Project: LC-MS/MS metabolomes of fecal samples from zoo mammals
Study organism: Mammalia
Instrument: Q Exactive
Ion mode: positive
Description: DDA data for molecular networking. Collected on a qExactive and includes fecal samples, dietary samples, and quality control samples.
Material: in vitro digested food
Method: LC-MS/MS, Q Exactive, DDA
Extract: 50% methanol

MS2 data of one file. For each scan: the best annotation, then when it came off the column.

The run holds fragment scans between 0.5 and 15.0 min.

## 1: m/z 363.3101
<57.0702, 326>(C4H9+) <71.0856, 287>(C5H11+) <85.1012, 210>(C6H13+) <89.0597, 1000> <107.0700, 54>(C4H11O3+) <133.0859, 274> <151.0964, 51>(C6H15O4+)
Annotation: Level 3: C20H42O5 | [M+H]+ | 3,6,9,12-Tetraoxatetracosan-1-ol or isomer | CCCCCCCCCCCCOCCOCCOCCOCCO The spectrum does not place double bonds or branches. It comes off at 8.1 min.

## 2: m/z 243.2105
<81.0702, 37>(C6H9+) <93.0698, 16>(C7H9+) <95.0854, 44>(C7H11+) <105.0698, 37>(C8H9+) <119.0857, 23>(C9H11+) <121.1013, 18>(C9H13+) <131.0856, 142>(C10H11+) <133.1010, 38>(C10H13+) <145.1012, 128>(C11H13+ (loss of C7H14)) <147.1165, 42>(C11H15+ (loss of C7H12)) <159.1170, 120>(C12H15+ (loss of C6H12)) <161.1332, 67>(C12H17+ (loss of C6H10)) <173.1324, 218>(C13H17+ (loss of C5H10)) <178.9594, 40> <187.1478, 94>(C14H19+ (loss of C4H8)) <201.1636, 19>(C15H21+ (loss of C3H6)) <226.0802, 18> <243.2105, 1000>(precursor)
Annotation: The ion is C18H27+. Confidence 1.00. It comes off at 7.6 min.
Structure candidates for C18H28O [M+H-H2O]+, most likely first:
0.04 CCC=CCC=CCC=CC=CC(O)CC=CCC (in silico)
0.03 CCC=CCC=CC=CC(O)CC=CCC=CCC (in silico)
0.03 CCC=CCC=CCC=CCC=CC=CC(O)CC (in silico)
0.90 not listed

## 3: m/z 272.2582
<57.0703, 121>(C4H9+) <62.0603, 1000>(C2H8NO+) <71.0856, 77>(C5H11+) <85.1011, 60>(C6H13+) <90.0550, 553>(C3H8NO2+) <95.0856, 73>(C7H11+) <109.1012, 61>(C8H13+) <254.2472, 41>(C16H32NO+ (loss of H2O)) <255.2313, 127>(C16H31O2+ (loss of NH3)) <272.2578, 51>(precursor)
Annotation: Level 3: NAE 14:0 | C16H33NO2 | [M+H]+. It comes off at 7.3 min.

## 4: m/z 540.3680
<120.0807, 396>(C8H10N+) <135.1166, 48>(C10H15+) <147.1167, 46>(C11H15+) <161.1322, 48>(C12H17+) <166.0862, 1000>(C9H12NO2+) <201.1635, 46>(C15H21+) <211.1479, 54>(C16H19+) <215.1794, 86>(C16H23+) <225.1633, 45>(C17H21+) <229.1584, 79>(C16H21O+) <229.1941, 47>(C17H25+) <248.1279, 64>(C14H18NO3+) <321.2573, 232>(C24H33+) <339.2678, 295>(C24H35O+) <504.3465, 78>(C33H46NO3+ (loss of 2 H2O))
Annotation: Phe-DCA, C33H49NO5, [M+H]+, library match (level 2). SMILES c1ccccc1CC(NC(=O)CCC(C)C1CCC2C3CCC4CC(O)CCC4(C)C3CC(O)C12C)C(=O)O Could also be Phe-HDCA (CC(CCC(=O)NC(Cc1ccccc1)C(=O)O)C1CCC2C3CC(O)C4CC(O)CCC4(C)C3CCC12C). It comes off at 6.8 min.

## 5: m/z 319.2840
<57.0702, 463>(C4H9+) <71.0856, 314>(C5H11+) <85.1011, 175>(C6H13+) <89.0597, 1000> <133.0859, 139> <151.0965, 105>(C6H15O4+)
Annotation: Neutral formula C18H38O4 ([M+H]+); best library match Triethylene Glycol Monododecyl Ether, SMILES CCCCCCCCCCCCOCCOCCOCCO. Chain, branch and double-bond positions are not determined. It comes off at 8.1 min.

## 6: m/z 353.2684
<67.0544, 314>(C5H7+) <81.0699, 540>(C6H9+) <93.0698, 262>(C7H9+) <95.0855, 560>(C7H11+) <107.0854, 290>(C8H11+) <109.1012, 388>(C8H13+) <121.1011, 370>(C9H13+) <123.1168, 280>(C9H15+) <131.0856, 181>(C10H11+) <133.1013, 162>(C10H13+) <135.1166, 399>(C10H15+) <147.1167, 154>(C11H15+) <149.1324, 339>(C11H17+) <159.1169, 229>(C12H15+) <163.1480, 213>(C12H19+) <173.1324, 237>(C13H17+) <243.2105, 224>(C18H27+) <261.2209, 1000>(C18H29O+ (loss of C3H8O3))
Annotation: Lipid MG 18:3 (C21H36O4, [M+H]+); chains and positions are not fixed. Confidence 0.93. It comes off at 6.8 min.

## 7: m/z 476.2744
<120.9661, 142> <195.0028, 107>(C3H9NaO6P+) <313.2733, 355>(C19H37O3+) <353.2682, 49> <415.2217, 198>(C19H37NaO6P+ (loss of C2H7NO)) <433.2321, 1000>(C19H39NaO7P+ (loss of C2H5N)) <434.2352, 77>
Annotation: Lipid LPE 16:0 (C21H44NO7P, [M+Na]+), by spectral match. It comes off at 6.9 min.

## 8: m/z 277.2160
<67.0544, 283>(C5H7+) <69.0700, 255>(C5H9+) <79.0541, 284>(C6H7+) <81.0699, 351>(C6H9+) <93.0699, 607>(C7H9+) <95.0855, 255>(C7H11+) <105.0699, 195>(C8H9+) <107.0854, 493>(C8H11+) <109.1012, 177>(C8H13+) <119.0855, 173>(C9H11+) <121.1011, 312>(C9H13+) <135.1168, 269>(C10H15+) <147.1167, 245>(C11H15+) <149.1327, 276>(C11H17+) <151.1116, 203>(C10H15O+) <161.1323, 248>(C12H17+) <235.1692, 205>(C15H23O2+ (loss of C3H6)) <277.2159, 1000>(precursor)
Annotation: The ion is C18H29O2+. Confidence 1.00. It comes off at 7.4 min.

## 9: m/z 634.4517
<57.0702, 117>(C4H9+) <70.8808, 52> <71.0855, 413>(C5H11+) <85.1011, 283>(C6H13+) <87.0440, 96>(C4H7O2+) <89.0597, 1000>(C4H9O2+) <121.0650, 226>(C8H9O+) <133.0857, 724>(C6H13O3+) <165.0914, 78>(C10H13O2+) <177.1120, 79>(C8H17O4+) <197.8279, 68> <247.2059, 248>(C17H27O+) <291.2319, 407>(C19H31O2+) <308.8677, 63> <399.7977, 65> <542.6347, 58>
Annotation: Tentative: Nonoxynol-9 (C33H60O10, [M+NH4]+), CCCCCCCCCc1ccc(OCCOCCOCCOCCOCCOCCOCCOCCOCCO)cc1, or a close isomer. It comes off at 7.7 min.

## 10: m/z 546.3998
<57.0701, 197>(C4H9+) <71.0856, 503>(C5H11+) <85.1011, 175>(C6H13+) <87.0443, 71>(C4H7O2+) <89.0597, 1000> <121.0648, 296>(C8H9O+) <133.0859, 666> <147.0805, 57>(C10H11O+) <165.0909, 217>(C10H13O2+) <177.1125, 70> <209.1168, 69>(C12H17O3+) <247.2053, 312>(C17H27O+) <291.2309, 315>(C19H31O2+) <445.1892, 70>
Annotation: C29H56NO8+; most likely C29H52O8 as [M+NH4]+. No structure assigned. Likely class: Phenol ethers. Confidence 0.98. It comes off at 7.8 min.
Structure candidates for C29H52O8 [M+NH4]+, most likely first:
0.49 CCCCCCCCCc1ccc(OCCOCCOCCOCCOCCOCCOCCO)cc1
0.06 CCCCCCC(C)(C)c1ccc(OCCOCCOCCOCCOCCOCCOCCO)cc1
0.05 CCC(C)CCC(CC)c1ccc(OCCOCCOCCOCCOCCOCCOCCO)cc1
0.03 CC(C)CCCCCCc1ccc(OCCOCCOCCOCCOCCOCCOCCO)cc1
0.37 not listed

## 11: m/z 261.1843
<81.0699, 99>(C6H9+) <95.0854, 185>(C7H11+) <101.0597, 124>(C5H9O2+) <105.0698, 163>(C8H9+) <107.0855, 132>(C8H11+) <119.0855, 237>(C9H11+) <121.1013, 106>(C9H13+) <133.1011, 354>(C10H13+) <145.1008, 96>(C11H13+) <147.1167, 297>(C11H15+) <159.1168, 127>(C12H15+) <160.1246, 92>(C12H16+•) <161.1324, 229>(C12H17+) <183.1168, 107>(C14H15+ (loss of C3H10O2)) <201.1636, 305>(C15H21+ (loss of C2H4O2)) <225.1636, 204>(C17H21+ (loss of 2 H2O)) <243.1745, 201>(C17H23O+ (loss of H2O)) <261.1846, 1000>(precursor)
Annotation: The ion is C17H25O2+. Confidence 1.00. It comes off at 6.6 min.

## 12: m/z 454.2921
<57.0338, 44>(C3H5O+) <57.0702, 150>(C4H9+) <71.0856, 140>(C5H11+) <81.0698, 58>(C6H9+) <83.0855, 73>(C6H11+) <85.1012, 100>(C6H13+) <95.0855, 110>(C7H11+) <97.1012, 41>(C7H13+) <109.1012, 68>(C8H13+) <257.2473, 59>(C16H33O2+) <313.2733, 1000>(C19H37O3+) <314.2768, 64>
Annotation: LPE 16:0, C21H44NO7P, [M+H]+; lysophosphatidylethanolamine by its class-specific fragments. It comes off at 6.8 min.

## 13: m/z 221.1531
<81.0699, 117>(C6H9+) <93.0698, 133>(C7H9+) <95.0854, 74>(C7H11+) <105.0699, 112>(C8H9+) <107.0855, 337>(C8H11+) <119.0855, 146>(C9H11+) <121.1010, 75>(C9H13+) <133.1011, 91>(C10H13+ (loss of C4H8O2)) <147.0804, 57>(C10H11O+ (loss of C4H10O)) <159.1167, 191>(C12H15+ (loss of C2H6O2)) <161.0962, 68>(C11H13O+ (loss of C3H8O)) <161.1324, 1000>(C12H17+ (loss of C2H4O2)) <165.0910, 114>(C10H13O2+ (loss of C4H8)) <175.1118, 49>(C12H15O+ (loss of C2H6O)) <175.1479, 174>(C13H19+ (loss of CH2O2)) <185.1323, 181>(C14H17+ (loss of 2 H2O)) <203.1428, 398>(C14H19O+ (loss of H2O)) <221.1534, 732>(precursor)
Annotation: The ion is C14H21O2+. Confidence 1.00. It comes off at 6.6 min.

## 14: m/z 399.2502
<55.0545, 382>(C4H7+) <57.0702, 1000>(C4H9+) <59.0492, 45>(C3H7O+) <83.0854, 406>(C6H11+) <98.9840, 137>(H4O4P+) <101.0959, 699>(C6H13O+) <117.9592, 53> <124.9996, 62>(C2H6O4P+) <143.0104, 212>(C2H8O5P+) <199.0725, 597>(C6H16O5P+) <296.2955, 48>
Annotation: [M+H]+ of Tri(butoxyethyl)phosphate (C18H39O7P); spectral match. CCCCOCCOP(=O)(OCCOCCCC)OCCOCCCC. It comes off at 7.3 min.

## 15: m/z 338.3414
<57.0702, 704>(C4H9+) <69.0700, 703>(C5H9+) <71.0856, 412>(C5H11+) <81.0699, 541>(C6H9+) <83.0855, 1000>(C6H11+) <85.1012, 287>(C6H13+) <95.0855, 562>(C7H11+) <97.1012, 943>(C7H13+) <107.0854, 299>(C8H11+) <109.1011, 308>(C8H13+) <111.0804, 311>(C7H11O+) <111.1167, 475>(C8H15+) <114.0912, 364>(C6H12NO+) <121.1011, 410>(C9H13+) <135.1165, 463>(C10H15+) <149.1318, 398>(C11H17+) <303.3039, 486>(C22H39+ (loss of H2O + NH3)) <338.3408, 483>(precursor)
Annotation: Lipid FA 22:1 amide (C22H43NO, [M+H]+), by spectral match. Double-bond position and branching are not determined. It comes off at 9.9 min.

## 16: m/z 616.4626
<57.0702, 117>(C4H9+) <71.0856, 190>(C5H11+) <85.1012, 210>(C6H13+) <87.0440, 76>(C4H7O2+) <89.0597, 1000>(C4H9O2+) <133.0859, 490>(C6H13O3+) <177.1123, 108>(C8H17O4+)
Annotation: C30H66NO11+; most likely C30H62O11 as [M+NH4]+. No structure assigned. Confidence 0.98. It comes off at 7.2 min.
Structure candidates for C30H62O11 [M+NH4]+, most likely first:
0.46 CCCCCCCCCCOCCOCCOCCOCCOCCOCCOCCOCCOCCOCCO
0.54 not listed

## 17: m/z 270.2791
<57.0702, 178>(C4H9+) <71.0856, 196>(C5H11+) <158.1539, 451>(C9H20NO+) <270.2788, 1000>(precursor)
Annotation: C17H36NO+; most likely C17H35NO as [M+H]+. No structure assigned. Confidence 0.97. It comes off at 8.7 min.
Structure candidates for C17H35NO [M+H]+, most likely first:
0.28 N,N-bis(2-ethylhexyl)formamide, CCCCC(CC)CN(C=O)CC(CC)CCCC
0.06 N,N-dioctylformamide, CCCCCCCCN(C=O)CCCCCCCC
0.04 N-octylnonanamide, CCCCCCCCNC(=O)CCCCCCCC
0.62 not listed

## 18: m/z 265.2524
<55.0546, 319>(C4H7+) <57.0702, 316>(C4H9+) <67.0544, 378>(C5H7+) <69.0700, 835>(C5H9+) <71.0855, 253>(C5H11+) <81.0699, 652>(C6H9+) <83.0855, 783>(C6H11+) <95.0855, 801>(C7H11+) <97.1011, 862>(C7H13+) <107.0854, 282>(C8H11+) <109.1012, 542>(C8H13+) <111.1168, 364>(C8H15+) <121.1012, 559>(C9H13+) <123.1169, 295>(C9H15+) <135.1164, 659>(C10H15+) <149.1324, 454>(C11H17+) <247.2418, 723>(C18H31+ (loss of H2O)) <265.2524, 1000>(precursor)
Annotation: C18H34O2, seen as [M+H-H2O]+: FA 18:1. The chain is known only by its carbons and double bonds. (fatty acid). It comes off at 7.7 min.

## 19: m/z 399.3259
<81.0700, 204>(C6H9+) <95.0855, 209>(C7H11+) <101.0596, 255>(C5H9O2+) <109.1011, 289>(C8H13+) <121.1011, 192>(C9H13+) <135.1166, 363>(C10H15+) <147.1166, 250>(C11H15+) <149.1324, 282>(C11H17+) <161.1324, 271>(C12H17+) <175.1480, 221>(C13H19+) <195.1376, 219>(C12H19O2+) <215.1793, 361>(C16H23+) <221.1531, 343>(C14H21O2+) <229.1947, 183>(C17H25+) <247.1691, 205>(C16H23O2+) <339.2687, 193>(C24H35O+ (loss of C3H8O)) <357.2783, 1000>(C24H37O2+ (loss of C3H6)) <399.3257, 432>(precursor)
Annotation: The ion is C27H43O2+. Likely class: Steroids and steroid derivatives. Confidence 0.92. It comes off at 8.5 min.

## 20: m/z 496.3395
<86.0964, 107>(C5H12N+) <104.1069, 729>(C5H14NO+) <184.0732, 1000>(C5H15NO4P+)
Annotation: Level 3: LPC 16:0 | C24H50NO7P | [M+H]+. It comes off at 7.1 min.

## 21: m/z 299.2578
<55.0545, 262>(C4H7+) <57.0702, 260>(C4H9+) <67.0544, 195>(C5H7+) <69.0700, 928>(C5H9+) <81.0700, 633>(C6H9+) <83.0856, 861>(C6H11+) <95.0856, 571>(C7H11+) <97.1011, 1000>(C7H13+) <109.1012, 495>(C8H13+) <111.1167, 395>(C8H15+) <121.1012, 344>(C9H13+) <133.1010, 295>(C10H13+) <135.1166, 221>(C10H15+) <147.1169, 238>(C11H15+) <149.1322, 288>(C11H17+) <163.1481, 223>(C12H19+) <245.2263, 292>(C18H29+ (loss of 3 H2O)) <263.2367, 260>(C18H31O+ (loss of 2 H2O))
Annotation: The ion is C18H35O3+. Confidence 1.00. It comes off at 7.2 min.

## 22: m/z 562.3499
<188.0681, 140>(C9H11NNaO2+) <397.2709, 272>(C24H38NaO3+) <398.2731, 33> <415.2802, 21> <544.3394, 87>(C33H47NNaO4+ (loss of H2O)) <562.3498, 1000>(precursor)
Annotation: [M+Na]+ of C33H49NO5: Phe-DCA, CC(CCC(=O)NC(Cc1ccccc1)C(=O)O)C1CCC2C3CCC4CC(O)CCC4(C)C3CC(O)C12C, or an isomer much like it. Likely class: Steroids and steroid derivatives. Confidence 0.97. It comes off at 6.8 min.
Structure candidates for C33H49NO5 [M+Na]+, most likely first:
0.48 Phe-DCA, CC(CCC(=O)NC(Cc1ccccc1)C(=O)O)C1CCC2C3CCC4CC(O)CCC4(C)C3CC(O)C12C
0.06 Phenylalanine conjugated chenodeoxycholic acid, CC(CCC(=O)NC(Cc1ccccc1)C(=O)O)C1CCC2C3C(O)CC4CC(O)CCC4(C)C3CCC12C
0.04 CC(CCC(=O)NC(Cc1ccccc1)C(=O)O)C1CCC2C3C(O)CC4CCCCC4(C)C3CC(O)C12C (in silico)
0.42 not listed

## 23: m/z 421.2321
<146.9816, 1000>(C2H5NaO4P+) <155.0103, 88> <171.1375, 46>(C10H19O2+) <183.0416, 86> <203.0440, 198>(C6H13NaO4P+) <221.0550, 339>(C6H15NaO5P+) <321.1431, 845>(C12H27NaO6P+) <421.2319, 866>(precursor)
Annotation: C18H39NaO7P+; most likely C18H39O7P as [M+Na]+. No structure assigned. Likely class: Organic phosphoric acids and derivatives. Confidence 0.99. It comes off at 7.4 min.
Structure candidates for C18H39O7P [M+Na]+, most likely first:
0.17 Tri(butoxyethyl)phosphate, CCCCOCCOP(=O)(OCCOCCCC)OCCOCCCC
0.83 not listed

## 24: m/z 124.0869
<56.9651, 10> <79.0180, 12> <81.0143, 11> <82.0652, 29>(C5H8N+ (loss of CH2N2)) <83.0603, 41>(C4H7N2+ (loss of C2H3N)) <88.0230, 20> <90.0196, 13> <107.0604, 11>(C6H7N2+ (loss of NH3)) <124.0870, 1000>(precursor)
Annotation: The ion is C6H10N3+. Likely class: Diazines. Confidence 1.00. It comes off at 7.5 min.
